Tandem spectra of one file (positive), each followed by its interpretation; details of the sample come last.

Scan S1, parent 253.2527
	57.0704 | 85 C4H9+
	67.0546 | 38 C5H7+
	69.0703 | 25 C5H9+
	71.0859 | 100 C5H11+
	81.0701 | 84 C6H9+
	83.0857 | 20 C6H11+
	85.1013 | 22 C6H13+
	95.0856 | 66 C7H11+
	109.1013 | 29 C8H13+
	123.1169 | 26 C9H15+
	141.1274 | 37 C9H17O+
	155.1433 | 22 C10H19O+ loss of C7H14
	207.1746 | 98
	253.2529 | 26 precursor
Which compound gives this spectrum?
Ion formula C17H33O+; adduct and structure open. Class: Fatty Acyls. Elutes at 6.0 min.

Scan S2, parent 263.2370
	57.0704 | 18 C4H9+
	67.0546 | 28 C5H7+
	81.0701 | 51 C6H9+
	93.0700 | 20 C7H9+
	95.0856 | 53 C7H11+
	109.1013 | 37 C8H13+
	119.0856 | 19 C9H11+
	121.1013 | 25 C9H13+
	123.1169 | 21 C9H15+
	133.1013 | 27 C10H13+
	147.1169 | 21 C11H15+
	161.1326 | 18 C12H17+
	245.2266 | 66 C18H29+ loss of H2O
	263.2372 | 100 precursor
What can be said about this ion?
Ion formula C18H31O+; adduct and structure open. Elutes at 6.0 min.

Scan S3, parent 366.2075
	67.0546 | 3 C5H7+
	72.0812 | 3 C4H10N+
	81.0700 | 5 C6H9+
	84.0446 | 11 C4H6NO+
	84.9598 | 3
	86.0965 | 17 C5H12N+
	95.0855 | 3 C7H11+
	102.0551 | 9 C4H8NO2+
	118.0862 | 3 C5H12NO2+
	130.0499 | 19 C5H8NO3+
	132.1021 | 14 C6H14NO2+
	142.0300 | 8 C4H9NNaOS+
	348.2575 | 6
	366.2074 | 100 precursor
Identity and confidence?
Ion formula C18H33NNaO3S+; adduct and structure open. Another ion of the same compound would help confirm this. Elutes at 6.2 min.

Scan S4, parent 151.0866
	67.0546 | 6 C5H7+ loss of C3H4N2O
	69.0702 | 1 C5H9+ loss of C3H2N2O
	81.0701 | 11 C6H9+ loss of C2H2N2O
	83.0606 | 1 C4H7N2+ loss of C4H4O
	91.0543 | 2 C7H7+ loss of CH4N2O
	95.0492 | 1 C6H7O+ loss of C2H4N2
	95.0856 | 15 C7H11+ loss of CN2O
	105.0700 | 2
	107.0857 | 1
	109.1013 | 6
	123.0917 | 2 C7H11N2+ loss of CO
	127.0502 | 2
	133.1013 | 2
	151.0868 | 100 precursor
What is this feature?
Ion formula C8H11N2O+; adduct and structure open. Elutes at 5.9 min.

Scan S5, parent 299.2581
	57.0704 | 85 C4H9+
	67.0547 | 55 C5H7+
	69.0703 | 59 C5H9+
	71.0859 | 93 C5H11+
	81.0702 | 100 C6H9+
	83.0858 | 59 C6H11+
	95.0856 | 78 C7H11+
	97.1013 | 55 C7H13+
	107.0855 | 26 C8H11+
	109.1013 | 43 C8H13+
	123.1170 | 42 C9H15+
	133.1012 | 24 C10H13+
	141.1275 | 77 C9H17O+
	239.2006 | 46 C15H27O2+ loss of C3H8O
What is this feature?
Ion formula C18H35O3+; adduct and structure open. Class: Fatty Acyls. Elutes at 5.9 min.

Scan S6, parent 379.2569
	67.0547 | 1
	81.0701 | 1
	121.1017 | 1
	123.0531 | 4 C4H8N2NaO+
	124.0372 | 2 C4H7NNaO2+
	129.0655 | 1
	130.0497 | 1
	151.0480 | 16 C5H8N2NaO2+
	152.0320 | 14 C5H7NNaO3+
	169.0586 | 15 C5H10N2NaO3+
	195.1742 | 2
	334.2363 | 1
	362.2307 | 6
	379.2573 | 100 precursor
What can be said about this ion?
Formula C19H36N2O4, ion [M+Na]+. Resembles Gln-C14:0 (CCCCCCCCCCCCCC(=O)NC(CCC(N)=O)C(=O)O) but not peak for peak; possibly an isomer. Chain isomers are possible. Elutes at 6.0 min.

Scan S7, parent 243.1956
	67.0547 | 18 C5H7+
	69.0703 | 10 C5H9+
	81.0701 | 30 C6H9+
	83.0857 | 35 C6H11+
	95.0856 | 100 C7H11+
	97.1013 | 10 C7H13+
	109.1013 | 75 C8H13+
	123.1169 | 14 C9H15+
	131.0857 | 14 C10H11+
	145.1014 | 16 C11H13+ loss of C3H14O3
	159.1170 | 11 C12H15+ loss of C2H12O3
	165.1639 | 38 C12H21+ loss of C2H6O3
	173.1323 | 9 C13H17+ loss of CH10O3
	183.1746 | 53 C12H23O+ loss of C2H4O2
What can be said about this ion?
Ion formula C14H27O3+; adduct and structure open. Elutes at 6.2 min.
Structure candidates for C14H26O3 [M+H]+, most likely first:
0.15 [(Z)-12-hydroxydodec-9-enyl] acetate, CC(=O)OCCCCCCCCC=CCCO
0.85 not listed

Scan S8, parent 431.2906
	67.0546 | 10 C5H7+
	70.0654 | 12 C4H8N+
	83.0605 | 12 C4H7N2+
	84.0446 | 35 C4H6NO+
	91.0542 | 11 C7H7+
	95.0856 | 11 C7H11+
	101.0711 | 17 C4H9N2O+
	129.0659 | 39 C5H9N2O2+
	130.0500 | 100 C5H8NO3+
	131.0854 | 11 C10H11+
	145.1014 | 11 C11H13+
	147.0765 | 54 C5H11N2O3+
	201.1643 | 10 C15H21+
	285.2225 | 10 C20H29O+
What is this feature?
C25H39N2O4+; most likely C25H38N2O4 as [M+H]+. No structure assigned. Class: Carboxylic acids and derivatives. Elutes at 6.2 min.

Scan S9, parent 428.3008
	69.0703 | 8 C5H9+
	71.0857 | 11 C5H11+
	81.0701 | 15 C6H9+
	83.0858 | 11 C6H11+
	84.0446 | 64 C4H6NO+
	95.0857 | 20 C7H11+
	97.1012 | 9 C7H13+
	102.0550 | 69 C4H8NO2+
	130.0499 | 69 C5H8NO3+
	148.0606 | 100 C5H10NO4+
	155.1430 | 14 C10H19O+
	204.0177 | 8
	263.2368 | 8 C18H31O+
	299.2585 | 16 C18H35O3+
Which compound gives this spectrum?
C23H42NO6+; most likely C23H41NO6 as [M+H]+. No structure assigned. Class: Carboxylic acids and derivatives. Elutes at 6.2 min.

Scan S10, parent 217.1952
	81.0702 | 13 C6H9+
	91.0542 | 14 C7H7+
	93.0697 | 10 C7H9+
	95.0857 | 18 C7H11+
	105.0700 | 18 C8H9+
	109.1013 | 13 C8H13+
	119.0857 | 29 C9H11+ loss of C7H14
	121.1013 | 16 C9H13+ loss of C7H12
	133.1014 | 38 C10H13+ loss of C6H12
	135.1168 | 18 C10H15+ loss of C6H10
	147.1171 | 26 C11H15+ loss of C5H10
	161.1326 | 33 C12H17+ loss of C4H8
	175.1486 | 18 C13H19+ loss of C3H6
	217.1954 | 100 precursor
Annotation?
Ion formula C16H25+; adduct and structure open. Elutes at 6.2 min.

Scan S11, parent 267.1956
	57.0703 | 66 C4H9+
	67.0547 | 79 C5H7+
	69.0703 | 100 C5H9+
	81.0701 | 96 C6H9+
	95.0493 | 50 C6H7O+
	95.0857 | 98 C7H11+
	109.1012 | 61 C8H13+
	119.0857 | 61 C9H11+
	133.1013 | 59 C10H13+
	155.0703 | 53
	221.1902 | 54 C15H25O+ loss of CH2O2
	239.2009 | 78
	249.1854 | 74 C16H25O2+ loss of H2O
	267.1930 | 79 precursor
What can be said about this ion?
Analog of FA 18:3;O; mass difference -28.0313, -C2H4. That gives C16H26O3 ([M+H]+). Treat the relationship as a lead only. Elutes at 5.9 min.

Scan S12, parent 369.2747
	81.0701 | 6 C6H9+
	83.0606 | 14 C4H7N2+
	83.0857 | 6 C6H11+
	84.0446 | 27 C4H6NO+
	95.0857 | 5 C7H11+
	101.0711 | 11 C4H9N2O+
	109.1013 | 6 C8H13+
	121.1014 | 7 C9H13+
	129.0660 | 35 C5H9N2O2+
	130.0500 | 100 C5H8NO3+
	135.1169 | 8 C10H15+
	147.0765 | 38 C5H11N2O3+
	240.2329 | 6 C15H30NO+
	369.2769 | 7 precursor
Best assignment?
C20H37N2O4+; most likely C20H36N2O4 as [M+H]+. No structure assigned. Class: Carboxylic acids and derivatives. Elutes at 5.9 min.

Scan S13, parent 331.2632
	81.0701 | 10 C6H9+
	95.0856 | 14 C7H11+
	107.0856 | 13 C8H11+
	119.0856 | 15 C9H11+
	121.1012 | 11 C9H13+
	133.1012 | 11 C10H13+
	135.0805 | 8 C9H11O+
	135.1169 | 9 C10H15+
	147.1169 | 7 C11H15+
	161.1327 | 10 C12H17+
	163.1483 | 7 C12H19+
	191.1431 | 11 C13H19O+
	303.2685 | 56 C21H35O+ loss of CO
	331.2635 | 100 precursor
Annotation?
Ion formula C22H35O2+; adduct and structure open. Elutes at 5.9 min.

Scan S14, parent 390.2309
	69.0702 | 27 C5H9+
	76.0218 | 54 C2H6NS+
	83.0858 | 28 C6H11+
	86.0967 | 17 C5H12N+
	97.1012 | 21 C7H13+
	118.0322 | 100 C4H8NOS+
	121.1013 | 15 C9H13+
	132.1019 | 16 C6H14NO2+
	136.0758 | 60 C8H10NO+
	146.0271 | 92 C5H8NO2S+
	165.0549 | 40 C9H9O3+
	182.0814 | 49 C9H12NO3+
	209.1901 | 49 C14H25O+
	284.2043 | 36 C16H30NOS+
What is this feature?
C19H36NO5S+; most likely C19H35NO5S as [M+H]+. No structure assigned. Class: Carboxylic acids and derivatives. Elutes at 6.2 min.
Structure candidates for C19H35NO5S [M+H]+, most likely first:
0.11 CCCCCCCCCCCC(CC(=O)O)SCC(NC(C)=O)C(=O)O (in silico)
0.03 CCCCCCCCC(C)C(SCC(NC(C)=O)C(=O)O)C(C)C(=O)O (in silico)
0.03 CCCCCCCCCCCC(O)CC(=O)SCC(NC(C)=O)C(=O)O (in silico)
0.83 not listed

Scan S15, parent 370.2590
	72.0811 | 51 C4H10N+
	81.0701 | 10 C6H9+
	83.0857 | 11 C6H11+
	84.0445 | 44 C4H6NO+
	95.0857 | 11 C7H11+
	102.0551 | 36 C4H8NO2+
	109.1013 | 9 C8H13+
	118.0864 | 27 C5H12NO2+
	121.1015 | 17 C9H13+
	130.0500 | 92 C5H8NO3+
	135.1166 | 14 C10H15+
	148.0605 | 100 C5H10NO4+
	324.2903 | 14
	370.2590 | 23 precursor
Annotation?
C20H36NO5+; most likely C20H35NO5 as [M+H]+. No structure assigned. Class: Carboxylic acids and derivatives. Elutes at 6.3 min.

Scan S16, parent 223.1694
	67.0546 | 33 C5H7+
	79.0545 | 37 C6H7+
	81.0701 | 50 C6H9+
	93.0700 | 82 C7H9+
	95.0856 | 47 C7H11+
	107.0856 | 67 C8H11+
	109.1013 | 39 C8H13+
	121.1013 | 51 C9H13+
	135.0806 | 27 C9H11O+ loss of C5H12O
	149.0964 | 22 C10H13O+ loss of C4H10O
	163.1483 | 100 C12H19+ loss of C2H4O2
	187.1484 | 19 C14H19+ loss of 2 H2O
	205.1590 | 36 C14H21O+ loss of H2O
	223.1695 | 66 precursor
Annotation?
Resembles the [M+H-H2O]+ spectrum of 2-(6-hydroxy-6-methyloctyl)-2H-furan-5-one (CCC(C)(O)CCCCCC1C=CC(=O)O1, m/z 209.1536); the precursor differs by +CH2. Ion formula C14H23O2+. Suggests one more CH2 (methylated form or homolog). The link is tentative. Elutes at 6.2 min.

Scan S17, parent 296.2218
	70.0655 | 61 C4H8N+
	83.0857 | 4
	97.1013 | 5 C7H13+
	116.0707 | 100 C5H10NO2+
	296.2223 | 29 precursor
Annotation?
Ion formula C17H30NO3+; adduct and structure open. Class: Carboxylic acids and derivatives. Elutes at 6.0 min.

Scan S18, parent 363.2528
	57.0704 | 10 C4H9+
	85.0650 | 9 C5H9O+
	109.0650 | 4 C7H9O+
	193.1225 | 3
	261.1852 | 100 C17H25O2+
	363.2515 | 13 precursor
What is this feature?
Ion formula C22H35O4+; adduct and structure open. Elutes at 6.1 min.

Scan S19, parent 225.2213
	55.0548 | 18 C4H7+
	57.0704 | 22 C4H9+
	67.0546 | 23 C5H7+
	69.0702 | 50 C5H9+
	71.0495 | 16 C4H7O+
	71.0859 | 11 C5H11+
	81.0701 | 60 C6H9+
	83.0857 | 44 C6H11+
	95.0856 | 100 C7H11+
	97.1012 | 25 C7H13+
	109.1013 | 58 C8H13+
	111.1169 | 11 C8H15+
	123.1170 | 24 C9H15+
	207.2103 | 9 C15H27+ loss of H2O
Best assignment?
Ion formula C15H29O+; adduct and structure open. Elutes at 6.1 min.

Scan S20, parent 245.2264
	81.0701 | 16 C6H9+
	91.0543 | 18 C7H7+
	93.0700 | 13 C7H9+
	95.0856 | 20 C7H11+
	105.0700 | 18 C8H9+
	119.0857 | 29 C9H11+
	121.1013 | 17 C9H13+
	133.1013 | 37 C10H13+
	135.1170 | 11 C10H15+
	147.1170 | 28 C11H15+ loss of C7H14
	161.1327 | 26 C12H17+ loss of C6H12
	163.1483 | 12 C12H19+ loss of C6H10
	175.1483 | 19 C13H19+ loss of C5H10
	245.2268 | 100 precursor
Best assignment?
The ion is best explained as C18H29+. Elutes at 6.0 min.

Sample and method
Species named by the depositors: Bacteria
MS platform: Q Exactive
Treatment: iron added
Strain: JB182
Project: Cheese culture extracts 20190516
